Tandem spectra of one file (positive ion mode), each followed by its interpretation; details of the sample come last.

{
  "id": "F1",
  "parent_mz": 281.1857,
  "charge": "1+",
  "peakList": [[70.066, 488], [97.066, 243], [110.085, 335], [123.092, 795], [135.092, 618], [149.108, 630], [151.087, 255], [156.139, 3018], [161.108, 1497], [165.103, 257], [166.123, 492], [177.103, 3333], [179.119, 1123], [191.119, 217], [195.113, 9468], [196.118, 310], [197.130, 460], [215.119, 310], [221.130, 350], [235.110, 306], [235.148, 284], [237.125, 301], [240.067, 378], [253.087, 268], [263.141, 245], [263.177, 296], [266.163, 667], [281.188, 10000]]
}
Composition C15H25N2O3+; not identified further. Estimated probability 0.96. Eluted at 10.4 min.
Annotated peaks: 281.188 = C15H25N2O3+ (precursor); 197.130 = C10H17N2O2+ (C5H8O lost); 195.113 = C10H15N2O2+ (C5H10O lost); 179.119 = C10H15N2O+; 177.103 = C10H13N2O+; 166.123 = C10H16NO+; 161.108 = C10H13N2+; 156.139 = C9H18NO+; 149.108 = C9H13N2+; 135.092 = C8H11N2+; 123.092 = C7H11N2+; 70.066 = C4H8N+

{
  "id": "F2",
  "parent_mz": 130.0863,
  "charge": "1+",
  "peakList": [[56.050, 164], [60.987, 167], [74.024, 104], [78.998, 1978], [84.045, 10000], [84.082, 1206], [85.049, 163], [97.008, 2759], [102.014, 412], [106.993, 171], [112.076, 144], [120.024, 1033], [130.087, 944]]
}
Composition C6H12NO2+; not identified further. Estimated probability 1.00. Eluted at 10.4 min.
Annotated peaks: 130.087 = C6H12NO2+ (precursor); 84.082 = C5H10N+ (CH2O2 lost); 84.045 = C4H6NO+ (C2H6O lost)

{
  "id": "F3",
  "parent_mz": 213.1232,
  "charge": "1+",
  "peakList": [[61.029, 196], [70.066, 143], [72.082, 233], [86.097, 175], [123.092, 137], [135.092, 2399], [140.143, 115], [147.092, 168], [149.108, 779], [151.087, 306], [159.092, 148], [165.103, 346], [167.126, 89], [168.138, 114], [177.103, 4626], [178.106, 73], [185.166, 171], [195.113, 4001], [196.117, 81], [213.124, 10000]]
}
C10H17N2O3+; most likely C10H16N2O3 as [M+H]+. No structure assigned. Class: Diazines. Estimated probability 0.99. Eluted at 10.4 min.
Chance of each structure for C10H16N2O3 [M+H]+: Cc1cnc(C)c(CC(O)C(O)CO)n1 (in silico) (0.08); 4-(5,6-dimethylpyrazin-2-yl)butane-1,2,3-triol, Cc1ncc(CC(O)C(O)CO)nc1C (0.07); Cc1cnc(CC(O)C(O)CO)c(C)n1 (in silico) (0.04); not listed (0.81)
Annotated peaks: 213.124 = C10H17N2O3+ (precursor); 195.113 = C10H15N2O2+ (H2O lost); 177.103 = C10H13N2O+ (2 H2O lost); 165.103 = C9H13N2O+ (CH4O2 lost); 151.087 = C8H11N2O+ (C2H6O2 lost); 149.108 = C9H13N2+ (CH2O2 + H2O lost); 135.092 = C8H11N2+ (C2H6O3 lost); 72.082 = C4H10N+; 61.029 = C2H5O2+

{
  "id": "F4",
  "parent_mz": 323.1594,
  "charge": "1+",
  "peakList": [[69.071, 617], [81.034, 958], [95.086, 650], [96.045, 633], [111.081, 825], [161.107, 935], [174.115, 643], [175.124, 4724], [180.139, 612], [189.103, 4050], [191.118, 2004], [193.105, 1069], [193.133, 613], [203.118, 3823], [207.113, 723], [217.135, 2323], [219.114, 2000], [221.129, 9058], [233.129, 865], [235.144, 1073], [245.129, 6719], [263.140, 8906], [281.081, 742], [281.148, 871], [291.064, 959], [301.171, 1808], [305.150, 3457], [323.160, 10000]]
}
Composition C16H23N2O5+; not identified further. Estimated probability 0.99. Eluted at 10.4 min.
Annotated peaks: 323.160 = C16H23N2O5+ (precursor); 305.150 = C16H21N2O4+ (H2O lost); 263.140 = C14H19N2O3+ (C2H4O2 lost); 245.129 = C14H17N2O2+ (C2H6O3 lost); 233.129 = C13H17N2O2+ (C3H6O3 lost); 221.129 = C12H17N2O2+; 219.114 = C12H15N2O2+; 217.135 = C13H17N2O+; 207.113 = C11H15N2O2+; 203.118 = C12H15N2O+; 193.133 = C11H17N2O+; 191.118 = C11H15N2O+; 189.103 = C11H13N2O+; 180.139 = C11H18NO+; 175.124 = C11H15N2+; 161.107 = C10H13N2+; 111.081 = C7H11O+; 96.045 = C5H6NO+; 95.086 = C7H11+; 81.034 = C5H5O+; 69.071 = C5H9+

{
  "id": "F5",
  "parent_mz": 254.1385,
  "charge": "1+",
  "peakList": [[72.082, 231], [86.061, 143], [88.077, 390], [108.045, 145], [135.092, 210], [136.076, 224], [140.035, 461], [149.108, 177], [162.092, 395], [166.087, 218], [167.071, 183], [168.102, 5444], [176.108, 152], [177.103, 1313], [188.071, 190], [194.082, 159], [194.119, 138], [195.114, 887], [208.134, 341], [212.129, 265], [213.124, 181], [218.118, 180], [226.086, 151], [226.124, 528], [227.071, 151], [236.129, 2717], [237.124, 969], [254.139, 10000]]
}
Composition C13H20NO4+; not identified further. Estimated probability 0.91. Eluted at 10.4 min.
Annotated peaks: 254.139 = C13H20NO4+ (precursor); 236.129 = C13H18NO3+ (H2O lost); 212.129 = C11H18NO3+ (C2H2O lost); 208.134 = C12H18NO2+ (CH2O2 lost); 168.102 = C9H14NO2+ (C4H6O2 lost); 166.087 = C9H12NO2+ (C4H8O2 lost); 162.092 = C10H12NO+ (C3H8O3 lost); 140.035 = C6H6NO3+; 136.076 = C8H10NO+; 88.077 = C4H10NO+; 72.082 = C4H10N+

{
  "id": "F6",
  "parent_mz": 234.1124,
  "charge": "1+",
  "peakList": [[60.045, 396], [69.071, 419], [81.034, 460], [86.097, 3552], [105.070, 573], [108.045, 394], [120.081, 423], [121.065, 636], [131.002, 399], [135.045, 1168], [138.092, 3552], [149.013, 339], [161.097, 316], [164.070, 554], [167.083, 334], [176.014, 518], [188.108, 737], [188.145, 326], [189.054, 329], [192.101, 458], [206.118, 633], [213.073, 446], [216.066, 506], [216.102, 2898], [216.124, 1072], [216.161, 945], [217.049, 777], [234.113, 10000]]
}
Composition C13H16NO3+; not identified further. Estimated probability 0.99. Eluted at 10.4 min.
Annotated peaks: 234.113 = C13H16NO3+ (precursor); 216.102 = C13H14NO2+ (H2O lost); 206.118 = C12H16NO2+ (CO lost); 189.054 = C11H9O3+ (C2H7N lost); 188.108 = C12H14NO+ (CH2O2 lost); 164.070 = C9H10NO2+ (C4H6O lost); 161.097 = C11H13O+ (C2H3NO2 lost); 138.092 = C8H12NO+ (C5H4O2 lost); 135.045 = C8H7O2+ (C5H9NO lost); 121.065 = C8H9O+; 120.081 = C8H10N+; 108.045 = C6H6NO+; 105.070 = C8H9+; 86.097 = C5H12N+; 81.034 = C5H5O+; 69.071 = C5H9+; 60.045 = C2H6NO+

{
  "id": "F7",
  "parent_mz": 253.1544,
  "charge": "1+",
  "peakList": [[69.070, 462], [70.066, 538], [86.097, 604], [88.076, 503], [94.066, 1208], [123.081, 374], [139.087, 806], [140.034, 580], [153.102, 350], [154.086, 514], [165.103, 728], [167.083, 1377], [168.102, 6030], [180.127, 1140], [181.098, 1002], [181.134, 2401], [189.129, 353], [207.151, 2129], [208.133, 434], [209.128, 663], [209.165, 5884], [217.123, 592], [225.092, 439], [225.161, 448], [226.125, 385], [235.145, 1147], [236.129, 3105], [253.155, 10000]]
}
Ion formula probably C13H21N2O3+. Estimated probability 0.84. Eluted at 10.5 min.
Annotated peaks: 253.155 = C13H21N2O3+ (precursor); 236.129 = C13H18NO3+ (NH3 lost); 235.145 = C13H19N2O2+ (H2O lost); 225.161 = C12H21N2O2+ (CO lost); 209.165 = C12H21N2O+ (CO2 lost); 208.133 = C12H18NO2+ (CH3NO lost); 207.151 = C12H19N2O+ (CH2O2 lost); 181.134 = C10H17N2O+ (C3H4O2 lost); 181.098 = C9H13N2O2+ (C4H8O lost); 180.127 = C10H16N2O+•; 168.102 = C9H14NO2+ (C4H7NO lost); 167.083 = C8H11N2O2+ (C5H10O lost); 165.103 = C9H13N2O+ (C4H8O2 lost); 154.086 = C8H12NO2+ (C5H9NO lost); 153.102 = C8H13N2O+; 140.034 = C6H6NO3+; 139.087 = C7H11N2O+; 123.081 = C8H11O+; 94.066 = C6H8N+; 88.076 = C4H10NO+; 86.097 = C5H12N+; 70.066 = C4H8N+; 69.070 = C5H9+

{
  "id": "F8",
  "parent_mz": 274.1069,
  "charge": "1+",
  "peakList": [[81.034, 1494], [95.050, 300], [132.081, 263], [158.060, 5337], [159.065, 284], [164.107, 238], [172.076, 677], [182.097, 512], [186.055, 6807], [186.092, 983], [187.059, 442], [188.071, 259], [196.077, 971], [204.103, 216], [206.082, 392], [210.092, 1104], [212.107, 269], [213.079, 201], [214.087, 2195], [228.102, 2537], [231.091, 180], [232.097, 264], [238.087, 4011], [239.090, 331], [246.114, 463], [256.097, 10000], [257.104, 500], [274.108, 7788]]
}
Composition C15H16NO4+; not identified further. Estimated probability 1.00. Eluted at 10.5 min.
Annotated peaks: 274.108 = C15H16NO4+ (precursor); 256.097 = C15H14NO3+ (H2O lost); 246.114 = C14H16NO3+ (CO lost); 238.087 = C15H12NO2+ (2 H2O lost); 228.102 = C14H14NO2+ (CH2O2 lost); 214.087 = C13H12NO2+ (C2H4O2 lost); 210.092 = C14H12NO+ (CH2O2 + H2O lost); 196.077 = C13H10NO+ (C2H6O3 lost); 186.092 = C12H12NO+ (C3H4O3 lost); 186.055 = C11H8NO2+ (C4H8O2 lost); 182.097 = C13H12N+ (C2H4O4 lost); 172.076 = C11H10NO+; 158.060 = C10H8NO+; 81.034 = C5H5O+

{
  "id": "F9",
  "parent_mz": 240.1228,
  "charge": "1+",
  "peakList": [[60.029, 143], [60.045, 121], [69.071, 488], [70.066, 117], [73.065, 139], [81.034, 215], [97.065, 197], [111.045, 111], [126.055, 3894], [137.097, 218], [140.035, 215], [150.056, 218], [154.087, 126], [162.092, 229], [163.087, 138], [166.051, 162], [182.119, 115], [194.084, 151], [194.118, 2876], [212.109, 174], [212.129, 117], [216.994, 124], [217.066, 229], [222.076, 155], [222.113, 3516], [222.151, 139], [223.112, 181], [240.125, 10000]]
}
C12H18NO4+; most likely C12H17NO4 as [M+H]+. No structure assigned. Estimated probability 0.90. Eluted at 10.5 min.
Annotated peaks: 240.125 = C12H18NO4+ (precursor); 222.113 = C12H16NO3+ (H2O lost); 194.118 = C11H16NO2+ (CH2O2 lost); 166.051 = C8H8NO3+ (C4H10O lost); 162.092 = C10H12NO+ (C2H6O3 lost); 150.056 = C8H8NO2+ (C4H10O2 lost); 140.035 = C6H6NO3+; 137.097 = C9H13O+; 126.055 = C6H8NO2+; 97.065 = C6H9O+; 81.034 = C5H5O+; 69.071 = C5H9+

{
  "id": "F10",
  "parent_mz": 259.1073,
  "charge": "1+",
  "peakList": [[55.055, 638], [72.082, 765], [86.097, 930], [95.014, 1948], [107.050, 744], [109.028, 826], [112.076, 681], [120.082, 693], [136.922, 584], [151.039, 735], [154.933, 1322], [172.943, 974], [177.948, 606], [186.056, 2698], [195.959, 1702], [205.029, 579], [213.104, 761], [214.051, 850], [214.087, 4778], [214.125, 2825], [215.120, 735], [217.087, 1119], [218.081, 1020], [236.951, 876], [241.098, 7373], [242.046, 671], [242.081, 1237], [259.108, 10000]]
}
Composition C14H15N2O3+; not identified further. Estimated probability 0.99. Eluted at 10.6 min.
Annotated peaks: 259.108 = C14H15N2O3+ (precursor); 241.098 = C14H13N2O2+ (H2O lost); 217.087 = C13H13O3+ (CH2N2 lost); 214.087 = C13H12NO2+ (CH3NO lost); 214.051 = C12H8NO3+ (C2H7N lost); 213.104 = C13H13N2O+ (CH2O2 lost); 186.056 = C11H8NO2+ (C3H7NO lost); 151.039 = C8H7O3+; 120.082 = C8H10N+; 112.076 = C6H10NO+; 109.028 = C6H5O2+; 107.050 = C7H7O+; 95.014 = C5H3O2+; 72.082 = C4H10N+; 55.055 = C4H7+

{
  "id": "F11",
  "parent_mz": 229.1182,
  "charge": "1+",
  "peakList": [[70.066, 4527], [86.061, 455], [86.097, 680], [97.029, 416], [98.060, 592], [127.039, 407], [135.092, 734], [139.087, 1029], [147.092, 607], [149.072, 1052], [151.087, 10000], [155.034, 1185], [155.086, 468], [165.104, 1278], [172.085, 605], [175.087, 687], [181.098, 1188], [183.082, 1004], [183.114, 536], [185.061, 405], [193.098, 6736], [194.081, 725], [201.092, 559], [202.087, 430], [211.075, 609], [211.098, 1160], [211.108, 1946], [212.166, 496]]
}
C10H17N2O4+; most likely C10H16N2O4 as [M+H]+. No structure assigned. Class: Diazines. Estimated probability 0.96. Eluted at 10.6 min.
Annotated peaks: 211.108 = C10H15N2O3+ (H2O lost); 194.081 = C10H12NO3+ (H2O + NH3 lost); 193.098 = C10H13N2O2+ (2 H2O lost); 183.114 = C9H15N2O2+ (CH2O2 lost); 181.098 = C9H13N2O2+ (CH4O2 lost); 175.087 = C10H11N2O+ (3 H2O lost); 165.104 = C9H13N2O+ (CH2O2 + H2O lost); 155.034 = C7H7O4+ (C3H10N2 lost); 151.087 = C8H11N2O+ (C2H6O3 lost); 149.072 = C8H9N2O+ (C2H8O3 lost); 147.092 = C9H11N2+ (CH6O4 lost); 139.087 = C7H11N2O+ (C3H6O3 lost); 135.092 = C8H11N2+ (C2H6O4 lost); 127.039 = C6H7O3+; 98.060 = C5H8NO+; 97.029 = C5H5O2+; 86.097 = C5H12N+; 86.061 = C4H8NO+; 70.066 = C4H8N+

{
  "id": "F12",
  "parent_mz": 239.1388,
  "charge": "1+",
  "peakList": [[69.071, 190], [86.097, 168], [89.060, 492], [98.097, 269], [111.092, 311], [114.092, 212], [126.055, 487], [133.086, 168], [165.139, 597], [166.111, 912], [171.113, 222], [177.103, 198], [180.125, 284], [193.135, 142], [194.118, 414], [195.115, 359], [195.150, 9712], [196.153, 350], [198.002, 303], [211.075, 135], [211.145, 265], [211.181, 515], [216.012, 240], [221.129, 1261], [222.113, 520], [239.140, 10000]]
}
Composition C12H19N2O3+; not identified further. Estimated probability 0.99. Eluted at 10.6 min.
Annotated peaks: 239.140 = C12H19N2O3+ (precursor); 222.113 = C12H16NO3+ (NH3 lost); 221.129 = C12H17N2O2+ (H2O lost); 195.150 = C11H19N2O+ (CO2 lost); 194.118 = C11H16NO2+ (CH3NO lost); 165.139 = C10H17N2+ (C2H2O3 lost); 126.055 = C6H8NO2+

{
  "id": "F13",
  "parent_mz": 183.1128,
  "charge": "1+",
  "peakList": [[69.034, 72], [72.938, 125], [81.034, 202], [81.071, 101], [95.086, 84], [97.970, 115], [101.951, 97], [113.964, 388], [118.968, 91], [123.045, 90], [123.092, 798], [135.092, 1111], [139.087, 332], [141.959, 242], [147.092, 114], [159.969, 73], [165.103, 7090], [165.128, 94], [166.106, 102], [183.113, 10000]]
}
Composition C9H15N2O2+; not identified further. Estimated probability 0.99. Eluted at 10.7 min.
Annotated peaks: 183.113 = C9H15N2O2+ (precursor); 165.103 = C9H13N2O+ (H2O lost); 139.087 = C7H11N2O+ (C2H4O lost); 135.092 = C8H11N2+ (CH4O2 lost); 123.092 = C7H11N2+ (C2H4O2 lost)

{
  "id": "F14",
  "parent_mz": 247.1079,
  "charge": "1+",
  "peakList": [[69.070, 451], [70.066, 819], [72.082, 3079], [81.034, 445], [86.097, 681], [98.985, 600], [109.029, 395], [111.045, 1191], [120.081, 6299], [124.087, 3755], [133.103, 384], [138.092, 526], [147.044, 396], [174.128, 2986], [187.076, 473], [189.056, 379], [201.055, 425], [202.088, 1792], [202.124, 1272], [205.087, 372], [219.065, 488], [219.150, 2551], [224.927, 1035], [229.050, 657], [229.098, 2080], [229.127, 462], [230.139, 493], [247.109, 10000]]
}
Composition C13H15N2O3+; not identified further. Estimated probability 0.99. Eluted at 10.7 min.
Annotated peaks: 247.109 = C13H15N2O3+ (precursor); 229.098 = C13H13N2O2+ (H2O lost); 205.087 = C12H13O3+ (CH2N2 lost); 202.088 = C12H12NO2+ (CH3NO lost); 201.055 = C12H9O3+ (CH6N2 lost); 189.056 = C11H9O3+ (C2H6N2 lost); 187.076 = C12H11O2+ (CH4N2O lost); 138.092 = C8H12NO+; 133.103 = C10H13+; 120.081 = C8H10N+; 111.045 = C6H7O2+; 109.029 = C6H5O2+; 81.034 = C5H5O+; 72.082 = C4H10N+; 70.066 = C4H8N+; 69.070 = C5H9+

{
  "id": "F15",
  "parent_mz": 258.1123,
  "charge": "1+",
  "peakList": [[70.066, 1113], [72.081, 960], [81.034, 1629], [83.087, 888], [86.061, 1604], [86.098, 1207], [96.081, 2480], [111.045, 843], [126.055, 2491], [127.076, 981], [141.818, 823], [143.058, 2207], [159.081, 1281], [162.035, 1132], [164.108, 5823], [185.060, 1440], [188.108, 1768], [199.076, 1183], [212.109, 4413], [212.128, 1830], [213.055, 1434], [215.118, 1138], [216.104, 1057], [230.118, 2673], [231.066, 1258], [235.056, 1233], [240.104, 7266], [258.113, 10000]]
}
Composition C15H16NO3+; not identified further. Estimated probability 0.99. Eluted at 10.7 min.
Chance of each structure for C15H15NO3 [M+H]+: Cc1occc1C(=O)NC1c2ccccc2CC1O (0.15); not listed (0.85)
Annotated peaks: 258.113 = C15H16NO3+ (precursor); 240.104 = C15H14NO2+ (H2O lost); 230.118 = C14H16NO2+ (CO lost); 216.104 = C13H14NO2+ (C2H2O lost); 213.055 = C13H9O3+ (C2H7N lost); 199.076 = C13H11O2+ (C2H5NO lost); 188.108 = C12H14NO+ (C3H2O2 lost); 185.060 = C12H9O2+ (C3H7NO lost); 159.081 = C11H11O+ (C4H5NO2 lost); 127.076 = C7H11O2+; 126.055 = C6H8NO2+; 111.045 = C6H7O2+; 96.081 = C6H10N+; 86.061 = C4H8NO+; 83.087 = C6H11+; 81.034 = C5H5O+; 72.081 = C4H10N+; 70.066 = C4H8N+

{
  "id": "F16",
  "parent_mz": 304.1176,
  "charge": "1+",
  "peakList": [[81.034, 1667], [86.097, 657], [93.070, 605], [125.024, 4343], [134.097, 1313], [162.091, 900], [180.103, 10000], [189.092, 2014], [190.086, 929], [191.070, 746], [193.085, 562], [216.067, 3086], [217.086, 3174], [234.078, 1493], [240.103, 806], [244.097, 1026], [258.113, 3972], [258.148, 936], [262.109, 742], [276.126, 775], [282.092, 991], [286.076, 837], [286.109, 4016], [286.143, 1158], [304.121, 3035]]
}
Ion formula probably C16H18NO5+. Estimated probability 0.84. Eluted at 10.8 min.
Annotated peaks: 304.121 = C16H18NO5+ (precursor); 286.109 = C16H16NO4+ (H2O lost); 262.109 = C14H16NO4+ (C2H2O lost); 258.113 = C15H16NO3+ (CH2O2 lost); 244.097 = C14H14NO3+ (C2H4O2 lost); 240.103 = C15H14NO2+ (CH2O2 + H2O lost); 217.086 = C13H13O3+ (C3H5NO2 lost); 216.067 = C12H10NO3+ (C4H8O2 lost); 190.086 = C11H12NO2+; 189.092 = C12H13O2+; 180.103 = C10H14NO2+; 134.097 = C9H12N+; 125.024 = C6H5O3+; 93.070 = C7H9+; 86.097 = C5H12N+; 81.034 = C5H5O+

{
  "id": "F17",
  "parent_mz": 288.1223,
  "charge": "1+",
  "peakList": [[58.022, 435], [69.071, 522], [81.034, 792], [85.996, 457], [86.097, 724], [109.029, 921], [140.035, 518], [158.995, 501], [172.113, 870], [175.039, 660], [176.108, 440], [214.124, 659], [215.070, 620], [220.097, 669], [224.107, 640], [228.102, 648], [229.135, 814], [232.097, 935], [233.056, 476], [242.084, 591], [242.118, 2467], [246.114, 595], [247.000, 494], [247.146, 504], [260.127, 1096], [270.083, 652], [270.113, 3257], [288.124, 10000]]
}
Composition C16H18NO4+; not identified further. Estimated probability 0.95. Eluted at 10.8 min.
Annotated peaks: 288.124 = C16H18NO4+ (precursor); 270.113 = C16H16NO3+ (H2O lost); 246.114 = C14H16NO3+ (C2H2O lost); 242.118 = C15H16NO2+ (CH2O2 lost); 232.097 = C13H14NO3+ (C3H4O lost); 228.102 = C14H14NO2+ (C2H4O2 lost); 224.107 = C15H14NO+ (CH2O2 + H2O lost); 220.097 = C12H14NO3+ (C4H4O lost); 215.070 = C13H11O3+ (C3H7NO lost); 214.124 = C14H16NO+ (C2H2O3 lost); 176.108 = C11H14NO+; 175.039 = C10H7O3+; 172.113 = C12H14N+; 140.035 = C6H6NO3+; 109.029 = C6H5O2+; 86.097 = C5H12N+; 81.034 = C5H5O+; 69.071 = C5H9+

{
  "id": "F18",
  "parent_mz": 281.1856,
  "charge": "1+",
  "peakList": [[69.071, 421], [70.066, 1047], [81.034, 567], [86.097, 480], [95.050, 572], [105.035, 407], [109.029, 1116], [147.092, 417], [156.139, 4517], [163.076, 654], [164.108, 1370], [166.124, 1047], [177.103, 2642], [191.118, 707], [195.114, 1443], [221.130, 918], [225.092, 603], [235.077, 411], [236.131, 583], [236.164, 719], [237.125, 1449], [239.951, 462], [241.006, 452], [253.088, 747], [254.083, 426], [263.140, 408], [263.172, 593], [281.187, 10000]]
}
Ion formula probably C15H25N2O3+. Estimated probability 0.72. Eluted at 10.8 min.
Annotated peaks: 281.187 = C15H25N2O3+ (precursor); 237.125 = C12H17N2O3+ (C3H8 lost); 221.130 = C12H17N2O2+ (C3H8O lost); 195.114 = C10H15N2O2+ (C5H10O lost); 191.118 = C11H15N2O+ (C4H10O2 lost); 177.103 = C10H13N2O+; 166.124 = C10H16NO+; 164.108 = C10H14NO+; 163.076 = C10H11O2+; 156.139 = C9H18NO+; 147.092 = C9H11N2+; 109.029 = C6H5O2+; 105.035 = C7H5O+; 95.050 = C6H7O+; 86.097 = C5H12N+; 81.034 = C5H5O+; 70.066 = C4H8N+; 69.071 = C5H9+

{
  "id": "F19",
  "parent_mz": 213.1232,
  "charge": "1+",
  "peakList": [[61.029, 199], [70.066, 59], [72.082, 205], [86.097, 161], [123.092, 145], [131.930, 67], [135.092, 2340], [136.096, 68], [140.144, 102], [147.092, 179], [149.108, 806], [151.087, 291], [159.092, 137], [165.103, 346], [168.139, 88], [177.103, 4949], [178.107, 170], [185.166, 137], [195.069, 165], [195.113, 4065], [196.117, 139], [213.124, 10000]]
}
C10H17N2O3+; most likely C10H16N2O3 as [M+H]+. No structure assigned. Class: Diazines. Estimated probability 0.99. Eluted at 10.8 min.
Chance of each structure for C10H16N2O3 [M+H]+: Cc1cnc(C)c(CC(O)C(O)CO)n1 (in silico) (0.08); 4-(5,6-dimethylpyrazin-2-yl)butane-1,2,3-triol, Cc1ncc(CC(O)C(O)CO)nc1C (0.07); Cc1cnc(CC(O)C(O)CO)c(C)n1 (in silico) (0.04); not listed (0.81)
Annotated peaks: 213.124 = C10H17N2O3+ (precursor); 195.113 = C10H15N2O2+ (H2O lost); 177.103 = C10H13N2O+ (2 H2O lost); 165.103 = C9H13N2O+ (CH4O2 lost); 151.087 = C8H11N2O+ (C2H6O2 lost); 149.108 = C9H13N2+ (CH2O2 + H2O lost); 135.092 = C8H11N2+ (C2H6O3 lost); 72.082 = C4H10N+; 61.029 = C2H5O2+

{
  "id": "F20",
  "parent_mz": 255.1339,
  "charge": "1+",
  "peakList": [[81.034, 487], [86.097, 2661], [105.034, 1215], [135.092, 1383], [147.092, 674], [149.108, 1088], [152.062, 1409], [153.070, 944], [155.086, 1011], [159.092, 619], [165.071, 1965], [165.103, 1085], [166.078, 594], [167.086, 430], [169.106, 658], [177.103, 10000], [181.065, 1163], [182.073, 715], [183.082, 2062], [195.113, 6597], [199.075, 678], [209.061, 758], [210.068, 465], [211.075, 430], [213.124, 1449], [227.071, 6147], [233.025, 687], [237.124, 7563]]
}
C12H19N2O4+; most likely C12H18N2O4 as [M+H]+. No structure assigned. Estimated probability 0.92. Eluted at 10.8 min.
Annotated peaks: 237.124 = C12H17N2O3+ (H2O lost); 213.124 = C10H17N2O3+ (C2H2O lost); 195.113 = C10H15N2O2+ (C2H4O2 lost); 177.103 = C10H13N2O+ (C2H6O3 lost); 165.103 = C9H13N2O+ (C3H6O3 lost); 159.092 = C10H11N2+ (C2H8O4 lost); 149.108 = C9H13N2+; 147.092 = C9H11N2+; 135.092 = C8H11N2+; 105.034 = C7H5O+; 86.097 = C5H12N+; 81.034 = C5H5O+

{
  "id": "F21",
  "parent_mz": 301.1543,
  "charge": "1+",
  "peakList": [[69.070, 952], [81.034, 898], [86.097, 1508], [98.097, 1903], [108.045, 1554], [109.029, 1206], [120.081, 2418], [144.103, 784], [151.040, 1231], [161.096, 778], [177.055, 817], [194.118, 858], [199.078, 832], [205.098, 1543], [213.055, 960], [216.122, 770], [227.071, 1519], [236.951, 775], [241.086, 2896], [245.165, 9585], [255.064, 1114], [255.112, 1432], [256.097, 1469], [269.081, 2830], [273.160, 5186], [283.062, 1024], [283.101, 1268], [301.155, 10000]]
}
Ion formula probably C17H21N2O3+. Estimated probability 0.82. Eluted at 10.8 min.
Annotated peaks: 301.155 = C17H21N2O3+ (precursor); 273.160 = C16H21N2O2+ (CO lost); 256.097 = C15H14NO3+ (C2H7N lost); 245.165 = C15H21N2O+ (C2O2 lost); 241.086 = C15H13O3+ (C2H8N2 lost); 227.071 = C14H11O3+ (C3H10N2 lost); 213.055 = C13H9O3+ (C4H12N2 lost); 205.098 = C11H13N2O2+ (C6H8O lost); 194.118 = C11H16NO2+; 177.055 = C10H9O3+; 161.096 = C11H13O+; 151.040 = C8H7O3+; 144.103 = C7H14NO2+; 120.081 = C8H10N+; 109.029 = C6H5O2+; 108.045 = C6H6NO+; 98.097 = C6H12N+; 86.097 = C5H12N+; 81.034 = C5H5O+; 69.070 = C5H9+

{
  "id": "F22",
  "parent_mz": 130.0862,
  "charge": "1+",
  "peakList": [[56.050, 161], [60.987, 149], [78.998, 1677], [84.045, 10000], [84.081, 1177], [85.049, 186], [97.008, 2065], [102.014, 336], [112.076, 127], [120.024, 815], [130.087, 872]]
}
Composition C6H12NO2+; not identified further. Estimated probability 1.00. Eluted at 10.8 min.
Annotated peaks: 130.087 = C6H12NO2+ (precursor); 84.081 = C5H10N+ (CH2O2 lost); 84.045 = C4H6NO+ (C2H6O lost)

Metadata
Source given for the study: cereal vinegar sediment (food)
Instrument: Q Exactive HF-X
This injection: method: positive mode, HSS T3, Q Exactive HF-X; material: cereal vinegar sediment; extract: 80% methanol
Dataset: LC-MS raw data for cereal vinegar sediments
